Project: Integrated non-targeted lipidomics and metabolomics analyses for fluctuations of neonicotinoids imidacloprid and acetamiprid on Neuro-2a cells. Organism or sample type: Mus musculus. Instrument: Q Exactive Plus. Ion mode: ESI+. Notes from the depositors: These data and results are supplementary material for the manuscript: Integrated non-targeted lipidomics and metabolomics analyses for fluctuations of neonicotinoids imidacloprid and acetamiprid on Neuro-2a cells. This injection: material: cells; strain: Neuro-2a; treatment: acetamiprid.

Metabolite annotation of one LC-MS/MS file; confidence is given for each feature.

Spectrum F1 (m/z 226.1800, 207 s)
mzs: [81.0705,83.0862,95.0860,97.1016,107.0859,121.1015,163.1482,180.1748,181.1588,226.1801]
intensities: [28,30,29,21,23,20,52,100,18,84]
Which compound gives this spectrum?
Level 3: related to the [M+H-H2O]+ ion of Brassylic acid, O=C(O)CCCCCCCCCCCC(=O)O, with +HN -O (-0.9840 Da). That gives C13H24NO2+. Treat the relationship as a lead only.
Peaks: 81.0705 C6H9+ (C7H15NO2 lost) | 83.0862 C6H11+ (C7H13NO2 lost) | 95.0860 C7H11+ (C6H13NO2 lost) | 97.1016 C7H13+ (C6H11NO2 lost) | 107.0859 C8H11+ (C5H13NO2 lost) | 121.1015 C9H13+ (C4H11NO2 lost) | 163.1482 C12H19+ (CH5NO2 lost) | 180.1748 C12H22N+ (CH2O2 lost) | 181.1588 C12H21O+ (CH3NO lost) | 226.1801 precursor

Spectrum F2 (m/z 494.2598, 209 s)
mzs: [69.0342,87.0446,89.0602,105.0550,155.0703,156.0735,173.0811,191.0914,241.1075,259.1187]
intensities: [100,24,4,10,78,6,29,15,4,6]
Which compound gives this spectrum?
C22H40NO11+; most likely C22H36O11 as [M+NH4]+. No structure assigned. Confidence 0.98.
Peaks: 69.0342 C4H5O+ | 87.0446 C4H7O2+ | 105.0550 C4H9O3+ | 155.0703 C8H11O3+ | 173.0811 C8H13O4+ | 191.0914 C8H15O5+ | 259.1187 C12H19O6+
Structure candidates for C22H36O11 [M+NH4]+, most likely first: CCOC(=O)CC(C)OC(=O)CC(C)OC(=O)CC(C)OC(=O)CC(C)OC(=O)CC(C)O (in silico) (0.19) | not listed (0.81)

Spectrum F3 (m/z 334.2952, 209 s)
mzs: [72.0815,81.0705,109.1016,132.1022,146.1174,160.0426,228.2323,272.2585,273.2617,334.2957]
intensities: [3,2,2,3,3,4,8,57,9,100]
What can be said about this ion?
Composition C18H40NO4+; not identified further. Likely class: Organonitrogen compounds. Confidence 0.98.
Peaks: 72.0815 C4H10N+ | 109.1016 C8H13+ | 132.1022 C6H14NO2+ | 146.1174 C7H16NO2+ (C11H24O2 lost) | 228.2323 C14H30NO+ (C4H10O3 lost) | 272.2585 C16H34NO2+ (C2H6O2 lost) | 334.2957 precursor

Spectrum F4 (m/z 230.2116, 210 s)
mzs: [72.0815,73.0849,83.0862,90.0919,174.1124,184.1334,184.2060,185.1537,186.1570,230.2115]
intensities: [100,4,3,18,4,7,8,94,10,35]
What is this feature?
C13H28NO2+; most likely C13H27NO2 as [M+H]+. No structure assigned. Confidence 0.85.
Peaks: 72.0815 C4H10N+ (C9H18O2 lost) | 90.0919 C4H12NO+ (C9H16O lost) | 184.2060 C12H26N+ (CH2O2 lost) | 185.1537 C11H21O2+ (C2H7N lost) | 230.2115 precursor

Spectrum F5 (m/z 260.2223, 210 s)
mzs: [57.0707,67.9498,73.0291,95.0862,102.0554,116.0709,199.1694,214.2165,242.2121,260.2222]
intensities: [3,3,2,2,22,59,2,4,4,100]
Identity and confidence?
C14H30NO3+; most likely C14H29NO3 as [M+H]+. No structure assigned. Confidence 0.87.
Peaks: 57.0707 C4H9+ | 102.0554 C4H8NO2+ (C10H22O lost) | 116.0709 C5H10NO2+ (C9H20O lost) | 199.1694 C12H23O2+ (C2H7NO lost) | 214.2165 C13H28NO+ (CH2O2 lost) | 242.2121 C14H28NO2+ (H2O lost) | 260.2222 precursor

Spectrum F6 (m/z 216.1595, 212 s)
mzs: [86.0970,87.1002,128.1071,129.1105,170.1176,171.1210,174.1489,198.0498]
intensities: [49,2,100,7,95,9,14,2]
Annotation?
Ethyl 3-(N-butylacetamido)propionate, CCCCN(CCC(=O)OCC)C(C)=O; C11H21NO3, [M+H]+. No standard was run. Likely class: Carboxylic acids and derivatives. Confidence 0.96.
Peaks: 86.0970 C5H12N+ (C6H10O3 lost) | 128.1071 C7H14NO+ (piece *CN(CCCC)C(C)=O) | 170.1176 C9H16NO2+ (C2H6O lost) | 174.1489 C9H20NO2+ (C2H2O lost)
Structure candidates for C11H21NO3 [M+H]+, most likely first: Ethyl 3-(N-butylacetamido)propionate, CCCCN(CCC(=O)OCC)C(C)=O (0.96) | not listed (0.04)

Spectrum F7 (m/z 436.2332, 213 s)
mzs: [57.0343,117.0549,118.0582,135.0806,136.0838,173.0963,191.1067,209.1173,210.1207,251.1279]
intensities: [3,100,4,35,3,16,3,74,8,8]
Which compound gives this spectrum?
C23H34NO7+; most likely C23H30O7 as [M+NH4]+. No structure assigned. Likely class: Benzene and substituted derivatives. Confidence 1.00.
Peaks: 117.0549 C5H9O3+ | 135.0806 C9H11O+ | 173.0963 C12H13O+ | 209.1173 C12H17O3+ | 251.1279 C14H19O4+ (C9H15NO3 lost)
Structure candidates for C23H30O7 [M+NH4]+, most likely first: CC(=O)OCC(O)COc1ccc(C(C)(C)c2ccc(OCC(O)CO)cc2)cc1 (in silico) (0.20) | CC(=O)OC(CO)COc1ccc(C(C)(C)c2ccc(OCC(O)CO)cc2)cc1 (in silico) (0.04) | not listed (0.76)

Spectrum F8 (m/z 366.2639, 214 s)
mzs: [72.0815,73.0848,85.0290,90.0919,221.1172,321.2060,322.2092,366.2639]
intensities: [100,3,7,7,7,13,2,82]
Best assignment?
Ion formula probably C21H36NO4+. Confidence 0.60.
Peaks: 72.0815 C4H10N+ | 85.0290 C4H5O2+ | 90.0919 C4H12NO+ | 221.1172 C13H17O3+ (C8H19NO lost) | 321.2060 C19H29O4+ (C2H7N lost) | 366.2639 precursor

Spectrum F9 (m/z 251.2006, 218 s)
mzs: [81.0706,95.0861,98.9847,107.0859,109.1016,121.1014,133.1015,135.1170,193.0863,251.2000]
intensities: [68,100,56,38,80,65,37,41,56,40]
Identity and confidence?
Composition C16H27O2+; not identified further. Likely class: Fatty Acyls. Confidence 1.00.
Peaks: 81.0706 C6H9+ (C10H18O2 lost) | 95.0861 C7H11+ (C9H16O2 lost) | 107.0859 C8H11+ (C8H16O2 lost) | 109.1016 C8H13+ (C8H14O2 lost) | 121.1014 C9H13+ (C7H14O2 lost) | 133.1015 C10H13+ (C6H14O2 lost) | 135.1170 C10H15+ (C6H12O2 lost) | 251.2000 precursor

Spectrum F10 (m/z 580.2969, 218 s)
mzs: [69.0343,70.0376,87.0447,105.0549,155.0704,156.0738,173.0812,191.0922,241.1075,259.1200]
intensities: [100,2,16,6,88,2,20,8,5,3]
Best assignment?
C26H46NO13+; most likely C26H42O13 as [M+NH4]+. No structure assigned. Confidence 0.91.
Peaks: 69.0343 C4H5O+ | 87.0447 C4H7O2+ | 105.0549 C4H9O3+ | 155.0704 C8H11O3+ | 173.0812 C8H13O4+ | 191.0922 C8H15O5+ | 241.1075 C12H17O5+
Structure candidates for C26H42O13 [M+NH4]+, most likely first: CCOC(=O)CC(C)OC(=O)CC(C)OC(=O)CC(C)OC(=O)CC(C)OC(=O)CC(C)OC(=O)CC(C)O (in silico) (0.21) | not listed (0.79)

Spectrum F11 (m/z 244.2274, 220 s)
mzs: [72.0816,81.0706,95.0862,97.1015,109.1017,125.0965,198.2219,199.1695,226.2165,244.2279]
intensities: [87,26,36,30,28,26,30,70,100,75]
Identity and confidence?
Composition C14H30NO2+; not identified further. Confidence 0.98.
Peaks: 72.0816 C4H10N+ (C10H20O2 lost) | 81.0706 C6H9+ (C8H21NO2 lost) | 95.0862 C7H11+ (C7H19NO2 lost) | 97.1015 C7H13+ (C7H17NO2 lost) | 109.1017 C8H13+ (C6H17NO2 lost) | 125.0965 C8H13O+ (C6H17NO lost) | 198.2219 C13H28N+ (CH2O2 lost) | 199.1695 C12H23O2+ (C2H7N lost) | 226.2165 C14H28NO+ (H2O lost) | 244.2279 precursor

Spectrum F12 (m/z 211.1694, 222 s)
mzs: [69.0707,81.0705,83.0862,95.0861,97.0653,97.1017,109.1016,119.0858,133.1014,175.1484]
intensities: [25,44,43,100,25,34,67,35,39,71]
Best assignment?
Composition C13H23O2+; not identified further. Confidence 1.00.
Peaks: 69.0707 C5H9+ (C8H14O2 lost) | 81.0705 C6H9+ (C7H14O2 lost) | 83.0862 C6H11+ (C7H12O2 lost) | 95.0861 C7H11+ (C6H12O2 lost) | 97.0653 C6H9O+ (C7H14O lost) | 97.1017 C7H13+ (C6H10O2 lost) | 109.1016 C8H13+ (C5H10O2 lost) | 133.1014 C10H13+ (C3H10O2 lost) | 175.1484 C13H19+ (2 H2O lost)

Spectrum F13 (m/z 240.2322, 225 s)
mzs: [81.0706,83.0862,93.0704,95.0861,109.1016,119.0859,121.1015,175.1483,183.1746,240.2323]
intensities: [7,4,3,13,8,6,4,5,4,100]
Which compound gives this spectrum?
Composition C15H30NO+; not identified further. Confidence 0.99.
Peaks: 81.0706 C6H9+ (C9H21NO lost) | 83.0862 C6H11+ (C9H19NO lost) | 93.0704 C7H9+ (C8H21NO lost) | 95.0861 C7H11+ (C8H19NO lost) | 109.1016 C8H13+ (C7H17NO lost) | 119.0859 C9H11+ (C6H19NO lost) | 121.1015 C9H13+ (C6H17NO lost) | 183.1746 C12H23O+ (C3H7N lost) | 240.2323 precursor

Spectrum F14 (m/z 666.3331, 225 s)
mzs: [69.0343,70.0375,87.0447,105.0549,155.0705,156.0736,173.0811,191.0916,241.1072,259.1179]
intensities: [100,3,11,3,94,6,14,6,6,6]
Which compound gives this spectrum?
C30H52NO15+; most likely C30H48O15 as [M+NH4]+. No structure assigned. Confidence 0.95.
Peaks: 69.0343 C4H5O+ | 87.0447 C4H7O2+ | 155.0705 C8H11O3+ | 173.0811 C8H13O4+ | 191.0916 C8H15O5+ | 241.1072 C12H17O5+ | 259.1179 C12H19O6+
Structure candidates for C30H48O15 [M+NH4]+, most likely first: CCOC(=O)CC(C)OC(=O)CC(C)OC(=O)CC(C)OC(=O)CC(C)OC(=O)CC(C)OC(=O)CC(C)OC(=O)CC(C)O (in silico) (0.17) | not listed (0.83)

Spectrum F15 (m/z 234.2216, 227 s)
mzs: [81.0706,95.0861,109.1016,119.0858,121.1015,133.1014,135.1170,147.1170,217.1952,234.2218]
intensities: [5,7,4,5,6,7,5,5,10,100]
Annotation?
Composition C16H28N+; not identified further. Confidence 0.97.
Peaks: 81.0706 C6H9+ (C10H19N lost) | 95.0861 C7H11+ (C9H17N lost) | 109.1016 C8H13+ (C8H15N lost) | 119.0858 C9H11+ (C7H17N lost) | 121.1015 C9H13+ (C7H15N lost) | 133.1014 C10H13+ (C6H15N lost) | 135.1170 C10H15+ (C6H13N lost) | 147.1170 C11H15+ (C5H13N lost) | 217.1952 C16H25+ (NH3 lost) | 234.2218 precursor

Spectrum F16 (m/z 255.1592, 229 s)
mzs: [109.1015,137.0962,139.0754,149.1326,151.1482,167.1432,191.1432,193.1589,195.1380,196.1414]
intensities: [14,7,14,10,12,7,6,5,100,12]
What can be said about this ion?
Composition C14H23O4+; not identified further. Confidence 0.99.
Peaks: 109.1015 C8H13+ (C6H10O4 lost) | 137.0962 C9H13O+ (C5H10O3 lost) | 139.0754 C8H11O2+ (C6H12O2 lost) | 149.1326 C11H17+ (C3H6O4 lost) | 151.1482 C11H19+ (C3H4O4 lost) | 167.1432 C11H19O+ (C3H4O3 lost) | 191.1432 C13H19O+ (CH2O2 + H2O lost) | 193.1589 C13H21O+ (CH2O3 lost) | 195.1380 C12H19O2+ (C2H4O2 lost)

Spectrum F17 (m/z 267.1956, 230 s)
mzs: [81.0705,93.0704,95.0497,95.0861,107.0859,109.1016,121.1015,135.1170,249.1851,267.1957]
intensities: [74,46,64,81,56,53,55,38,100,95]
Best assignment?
Composition C16H27O3+; not identified further. Confidence 1.00.
Peaks: 81.0705 C6H9+ (C10H18O3 lost) | 93.0704 C7H9+ (C9H18O3 lost) | 95.0497 C6H7O+ (C10H20O2 lost) | 95.0861 C7H11+ (C9H16O3 lost) | 107.0859 C8H11+ (C8H16O3 lost) | 109.1016 C8H13+ (C8H14O3 lost) | 121.1015 C9H13+ (C7H14O3 lost) | 135.1170 C10H15+ (C6H12O3 lost) | 249.1851 C16H25O2+ (H2O lost) | 267.1957 precursor

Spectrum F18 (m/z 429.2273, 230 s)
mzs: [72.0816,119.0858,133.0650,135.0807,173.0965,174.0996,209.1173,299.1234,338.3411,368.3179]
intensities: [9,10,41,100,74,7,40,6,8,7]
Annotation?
Composition C25H33O6+; not identified further. Confidence 0.96.
Peaks: 119.0858 C9H11+ | 133.0650 C9H9O+ | 135.0807 C9H11O+ | 173.0965 C12H13O+ | 209.1173 C12H17O3+

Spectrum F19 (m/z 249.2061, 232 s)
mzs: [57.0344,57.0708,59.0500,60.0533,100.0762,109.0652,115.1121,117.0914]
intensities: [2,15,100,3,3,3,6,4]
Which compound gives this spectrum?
C13H29O4+; most likely C13H28O4 as [M+H]+. No structure assigned. Likely class: Organooxygen compounds. Confidence 0.99.
Peaks: 57.0708 C4H9+ (C9H20O4 lost) | 59.0500 C3H7O+ (C10H22O3 lost) | 115.1121 C7H15O+ (C6H14O3 lost) | 117.0914 C6H13O2+ (C7H16O2 lost)
Structure candidates for C13H28O4 [M+H]+, most likely first: Tri(propylene glycol) butyl ether, CCCCOCC(C)OCC(C)OCC(C)O (0.11) | 2-[2-(2-butoxypropoxy)propoxy]propan-1-ol, CCCCOC(C)COC(C)COC(C)CO (0.04) | 3-[3-(3-butoxypropoxy)propoxy]propan-1-ol, CCCCOCCCOCCCOCCCO (0.03) | not listed (0.82)

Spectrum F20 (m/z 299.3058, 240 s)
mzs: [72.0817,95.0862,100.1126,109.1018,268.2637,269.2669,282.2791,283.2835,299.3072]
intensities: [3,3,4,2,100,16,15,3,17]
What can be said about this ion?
C18H39N2O+; most likely C18H38N2O as [M+H]+. No structure assigned. Confidence 0.99.
Peaks: 268.2637 C17H34NO+ (CH5N lost) | 282.2791 C18H36NO+ (NH3 lost) | 299.3072 precursor
Structure candidates for C18H38N2O [M+H]+, most likely first: N-[3-(methylamino)propyl]tetradecanamide, CCCCCCCCCCCCCC(=O)NCCCNC (0.50) | not listed (0.50)

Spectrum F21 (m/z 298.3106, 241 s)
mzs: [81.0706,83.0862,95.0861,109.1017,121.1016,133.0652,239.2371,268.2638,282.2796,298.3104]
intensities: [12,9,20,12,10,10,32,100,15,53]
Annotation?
Composition C19H40NO+; not identified further. Confidence 1.00.
Peaks: 81.0706 C6H9+ | 83.0862 C6H11+ | 95.0861 C7H11+ | 109.1017 C8H13+ (C11H27NO lost) | 121.1016 C9H13+ (C10H27NO lost) | 239.2371 C16H31O+ (C3H9N lost) | 268.2638 C17H34NO+ (C2H6 lost) | 282.2796 C18H36NO+ (CH4 lost) | 298.3104 precursor
Structure candidates for C19H40NO [M]+, most likely first: trimethyl(5-oxohexadecyl)azanium, CCCCCCCCCCCC(=O)CCCC[N+](C)(C)C (0.16) | not listed (0.84)

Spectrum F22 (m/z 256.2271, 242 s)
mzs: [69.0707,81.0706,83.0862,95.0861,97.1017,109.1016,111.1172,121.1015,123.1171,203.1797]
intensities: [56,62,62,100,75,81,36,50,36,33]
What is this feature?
Composition C15H30NO2+; not identified further. Confidence 0.99.
Peaks: 69.0707 C5H9+ (C10H21NO2 lost) | 81.0706 C6H9+ (C9H21NO2 lost) | 83.0862 C6H11+ (C9H19NO2 lost) | 95.0861 C7H11+ (C8H19NO2 lost) | 97.1017 C7H13+ (C8H17NO2 lost) | 109.1016 C8H13+ (C7H17NO2 lost) | 111.1172 C8H15+ (C7H15NO2 lost) | 121.1015 C9H13+ (C6H17NO2 lost) | 123.1171 C9H15+ (C6H15NO2 lost) | 203.1797 C15H23+ (2 H2O + NH3 lost)

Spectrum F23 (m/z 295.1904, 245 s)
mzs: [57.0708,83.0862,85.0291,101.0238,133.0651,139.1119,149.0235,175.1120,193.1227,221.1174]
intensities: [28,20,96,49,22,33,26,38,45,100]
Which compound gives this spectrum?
Composition C17H27O4+; not identified further. Confidence 0.99.
Peaks: 57.0708 C4H9+ | 83.0862 C6H11+ | 85.0291 C4H5O2+ | 101.0238 C4H5O3+ (C13H22O lost) | 133.0651 C9H9O+ (C8H18O3 lost) | 139.1119 C9H15O+ (C8H12O3 lost) | 149.0235 C8H5O3+ (C9H22O lost) | 175.1120 C12H15O+ (C5H12O3 lost) | 193.1227 C12H17O2+ (C5H10O2 lost) | 221.1174 C13H17O3+ (C4H10O lost)

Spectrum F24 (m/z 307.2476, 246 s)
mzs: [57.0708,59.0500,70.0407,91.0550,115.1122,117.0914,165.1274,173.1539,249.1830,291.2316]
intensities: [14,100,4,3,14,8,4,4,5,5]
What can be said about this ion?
C16H35O5+; most likely C16H34O5 as [M+H]+. No structure assigned. Likely class: Organooxygen compounds. Confidence 0.97.
Peaks: 57.0708 C4H9+ | 59.0500 C3H7O+ | 115.1122 C7H15O+ (C9H20O4 lost) | 117.0914 C6H13O2+ (C10H22O3 lost)
Structure candidates for C16H34O5 [M+H]+, most likely first: CCCCOCC(C)OCC(C)OCC(C)OCC(C)O (0.30) | 3-[3-[3-(3-butoxypropoxy)propoxy]propoxy]propan-1-ol, CCCCOCCCOCCCOCCCOCCCO (0.24) | 2-[2-[2-(2-butoxypropoxy)propoxy]propoxy]propan-1-ol, CCCCOC(C)COC(C)COC(C)COC(C)CO (0.05) | not listed (0.41)

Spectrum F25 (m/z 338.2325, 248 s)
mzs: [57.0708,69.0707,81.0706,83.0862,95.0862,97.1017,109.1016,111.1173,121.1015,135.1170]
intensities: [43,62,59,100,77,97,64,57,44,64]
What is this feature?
Composition C19H32NO4+; not identified further. Confidence 0.99.
Peaks: 57.0708 C4H9+ | 69.0707 C5H9+ | 81.0706 C6H9+ | 83.0862 C6H11+ | 95.0862 C7H11+ | 97.1017 C7H13+ | 109.1016 C8H13+ | 111.1173 C8H15+ | 121.1015 C9H13+ | 135.1170 C10H15+

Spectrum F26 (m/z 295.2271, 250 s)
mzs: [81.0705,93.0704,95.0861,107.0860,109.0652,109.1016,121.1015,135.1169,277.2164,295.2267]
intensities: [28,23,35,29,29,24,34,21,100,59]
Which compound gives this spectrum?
C18H31O3+; most likely C18H30O3 as [M+H]+. No structure assigned. Confidence 0.98.
Peaks: 81.0705 C6H9+ | 93.0704 C7H9+ | 95.0861 C7H11+ | 107.0860 C8H11+ (C10H20O3 lost) | 109.0652 C7H9O+ (C11H22O2 lost) | 109.1016 C8H13+ (C10H18O3 lost) | 121.1015 C9H13+ (C9H18O3 lost) | 135.1169 C10H15+ (C8H16O3 lost) | 277.2164 C18H29O2+ (H2O lost) | 295.2267 precursor

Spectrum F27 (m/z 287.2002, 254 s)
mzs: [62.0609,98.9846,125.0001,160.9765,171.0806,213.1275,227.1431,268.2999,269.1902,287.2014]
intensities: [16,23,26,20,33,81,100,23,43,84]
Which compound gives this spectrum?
Composition C19H27O2+; not identified further. Confidence 0.91.
Peaks: 171.0806 C12H11O+ (C7H16O lost) | 213.1275 C15H17O+ (C4H10O lost) | 227.1431 C16H19O+ (C3H8O lost) | 269.1902 C19H25O+ (H2O lost) | 287.2014 precursor

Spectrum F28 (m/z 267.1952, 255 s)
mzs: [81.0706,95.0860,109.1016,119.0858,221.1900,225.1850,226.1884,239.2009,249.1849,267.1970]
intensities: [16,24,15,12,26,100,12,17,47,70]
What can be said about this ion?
Composition C16H27O3+; not identified further. Confidence 0.99.
Peaks: 81.0706 C6H9+ (C10H18O3 lost) | 95.0860 C7H11+ (C9H16O3 lost) | 109.1016 C8H13+ (C8H14O3 lost) | 119.0858 C9H11+ (C7H16O3 lost) | 221.1900 C15H25O+ (CH2O2 lost) | 225.1850 C14H25O2+ (C2H2O lost) | 239.2009 C15H27O2+ (CO lost) | 249.1849 C16H25O2+ (H2O lost) | 267.1970 precursor

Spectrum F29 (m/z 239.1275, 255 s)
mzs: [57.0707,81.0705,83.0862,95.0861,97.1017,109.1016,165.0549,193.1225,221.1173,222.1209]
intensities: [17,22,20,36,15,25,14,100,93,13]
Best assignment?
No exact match. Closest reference: 5-(6-Methyl-6-hydroxyheptyl)furan-2(5H)-one, CC(C)(O)CCCCCC1C=CC(=O)O1 ([M+H-H2O]+ 195.1380), shifted by +43.9898 (+CO2). That gives C13H19O4+. Treat the relationship as a lead only.
Peaks: 57.0707 C4H9+ (C9H10O4 lost) | 81.0705 C6H9+ (C7H10O4 lost) | 83.0862 C6H11+ (C7H8O4 lost) | 95.0861 C7H11+ (C6H8O4 lost) | 97.1017 C7H13+ (C6H6O4 lost) | 109.1016 C8H13+ (C5H6O4 lost) | 165.0549 C9H9O3+ (C4H10O lost) | 193.1225 C12H17O2+ (CH2O2 lost) | 221.1173 C13H17O3+ (H2O lost)

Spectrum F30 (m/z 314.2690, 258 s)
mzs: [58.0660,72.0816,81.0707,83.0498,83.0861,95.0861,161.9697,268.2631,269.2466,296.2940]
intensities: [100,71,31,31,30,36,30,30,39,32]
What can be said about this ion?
Composition C18H36NO3+; not identified further. Confidence 1.00.
Peaks: 58.0660 C3H8N+ | 72.0816 C4H10N+ | 81.0707 C6H9+ | 83.0498 C5H7O+ | 83.0861 C6H11+ | 95.0861 C7H11+

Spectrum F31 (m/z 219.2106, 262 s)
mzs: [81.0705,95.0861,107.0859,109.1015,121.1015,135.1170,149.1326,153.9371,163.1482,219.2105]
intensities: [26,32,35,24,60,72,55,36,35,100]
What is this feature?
Composition C16H27+; not identified further. Confidence 1.00.
Peaks: 81.0705 C6H9+ (C10H18 lost) | 95.0861 C7H11+ (C9H16 lost) | 107.0859 C8H11+ (C8H16 lost) | 109.1015 C8H13+ (C8H14 lost) | 121.1015 C9H13+ (C7H14 lost) | 135.1170 C10H15+ (C6H12 lost) | 149.1326 C11H17+ (C5H10 lost) | 163.1482 C12H19+ (C4H8 lost) | 219.2105 precursor

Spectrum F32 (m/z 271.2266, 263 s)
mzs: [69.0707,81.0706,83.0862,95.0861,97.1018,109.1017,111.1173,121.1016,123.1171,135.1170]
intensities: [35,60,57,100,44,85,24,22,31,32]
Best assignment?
Composition C16H31O3+; not identified further. Likely class: Fatty Acyls. Confidence 1.00.
Peaks: 69.0707 C5H9+ | 81.0706 C6H9+ (C10H22O3 lost) | 83.0862 C6H11+ (C10H20O3 lost) | 95.0861 C7H11+ (C9H20O3 lost) | 97.1018 C7H13+ (C9H18O3 lost) | 109.1017 C8H13+ (C8H18O3 lost) | 111.1173 C8H15+ (C8H16O3 lost) | 121.1016 C9H13+ (C7H18O3 lost) | 123.1171 C9H15+ (C7H16O3 lost) | 135.1170 C10H15+ (C6H16O3 lost)

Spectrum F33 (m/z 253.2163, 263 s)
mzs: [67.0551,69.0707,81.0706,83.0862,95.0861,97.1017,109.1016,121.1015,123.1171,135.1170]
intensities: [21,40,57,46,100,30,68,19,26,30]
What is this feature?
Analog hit: FA 16:1 | [M+H-H2O]+ | delta +15.9949 | +O. Ion formula C16H29O2+. Probably an extra oxygen (hydroxylated or oxidized form); the site is not known. The link is tentative.
Peaks: 67.0551 C5H7+ (C11H22O2 lost) | 69.0707 C5H9+ (C11H20O2 lost) | 81.0706 C6H9+ (C10H20O2 lost) | 83.0862 C6H11+ (C10H18O2 lost) | 95.0861 C7H11+ (C9H18O2 lost) | 97.1017 C7H13+ (C9H16O2 lost) | 109.1016 C8H13+ (C8H16O2 lost) | 121.1015 C9H13+ (C7H16O2 lost) | 123.1171 C9H15+ (C7H14O2 lost) | 135.1170 C10H15+ (C6H14O2 lost)

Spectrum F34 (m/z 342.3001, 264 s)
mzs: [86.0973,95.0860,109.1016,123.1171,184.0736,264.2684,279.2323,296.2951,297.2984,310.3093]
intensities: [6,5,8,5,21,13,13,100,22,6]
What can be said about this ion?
C20H40NO3+; most likely C20H39NO3 as [M+H]+. No structure assigned. Confidence 0.74.
Peaks: 86.0973 C5H12N+ | 95.0860 C7H11+ | 109.1016 C8H13+ | 123.1171 C9H15+ | 264.2684 C18H34N+ (C2H6O3 lost) | 279.2323 C18H31O2+ (C2H9NO lost) | 296.2951 C19H38NO+ (CH2O2 lost)

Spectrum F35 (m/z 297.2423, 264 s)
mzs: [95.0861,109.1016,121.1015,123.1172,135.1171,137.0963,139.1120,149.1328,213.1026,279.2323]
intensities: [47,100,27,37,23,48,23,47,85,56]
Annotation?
Composition C18H33O3+; not identified further. Confidence 1.00.
Peaks: 95.0861 C7H11+ | 109.1016 C8H13+ (C10H20O3 lost) | 121.1015 C9H13+ (C9H20O3 lost) | 123.1172 C9H15+ (C9H18O3 lost) | 135.1171 C10H15+ (C8H18O3 lost) | 137.0963 C9H13O+ (C9H20O2 lost) | 139.1120 C9H15O+ (C9H18O2 lost) | 149.1328 C11H17+ (C7H16O3 lost) | 279.2323 C18H31O2+ (H2O lost)

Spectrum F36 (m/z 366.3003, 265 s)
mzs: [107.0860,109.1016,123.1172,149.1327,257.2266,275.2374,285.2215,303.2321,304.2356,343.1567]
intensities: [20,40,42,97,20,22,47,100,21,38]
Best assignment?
C22H40NO3+; most likely C22H36O3 as [M+NH4]+. No structure assigned. Likely class: Prenol lipids. Confidence 0.97.
Peaks: 107.0860 C8H11+ | 109.1016 C8H13+ | 123.1172 C9H15+ | 149.1327 C11H17+ | 257.2266 C19H29+ (C3H11NO3 lost) | 275.2374 C19H31O+ (C3H9NO2 lost) | 285.2215 C20H29O+ (C2H11NO2 lost) | 303.2321 C20H31O2+ (C2H9NO lost)

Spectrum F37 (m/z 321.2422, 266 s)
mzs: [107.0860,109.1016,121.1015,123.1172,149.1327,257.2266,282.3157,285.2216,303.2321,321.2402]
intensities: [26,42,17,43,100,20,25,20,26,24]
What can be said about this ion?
Composition C20H33O3+; not identified further. Confidence 1.00.
Peaks: 107.0860 C8H11+ | 109.1016 C8H13+ | 121.1015 C9H13+ | 123.1172 C9H15+ (C11H18O3 lost) | 149.1327 C11H17+ (C9H16O3 lost) | 257.2266 C19H29+ (CH2O2 + H2O lost) | 285.2216 C20H29O+ (2 H2O lost) | 303.2321 C20H31O2+ (H2O lost) | 321.2402 precursor

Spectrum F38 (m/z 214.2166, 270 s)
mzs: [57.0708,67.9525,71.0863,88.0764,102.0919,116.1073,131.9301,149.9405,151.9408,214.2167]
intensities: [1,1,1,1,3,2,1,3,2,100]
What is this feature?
C13H28NO+; most likely C13H27NO as [M+H]+. No structure assigned. Confidence 0.97.
Peaks: 57.0708 C4H9+ (C9H19NO lost) | 71.0863 C5H11+ (C8H17NO lost) | 88.0764 C4H10NO+ (C9H18 lost) | 102.0919 C5H12NO+ (C8H16 lost) | 116.1073 C6H14NO+ (C7H14 lost) | 214.2167 precursor
Structure candidates for C13H27NO [M+H]+, most likely first: Tridecanamide, CCCCCCCCCCCCC(N)=O (0.29) | N-methyldodecanamide, CCCCCCCCCCCC(=O)NC (0.08) | not listed (0.63)
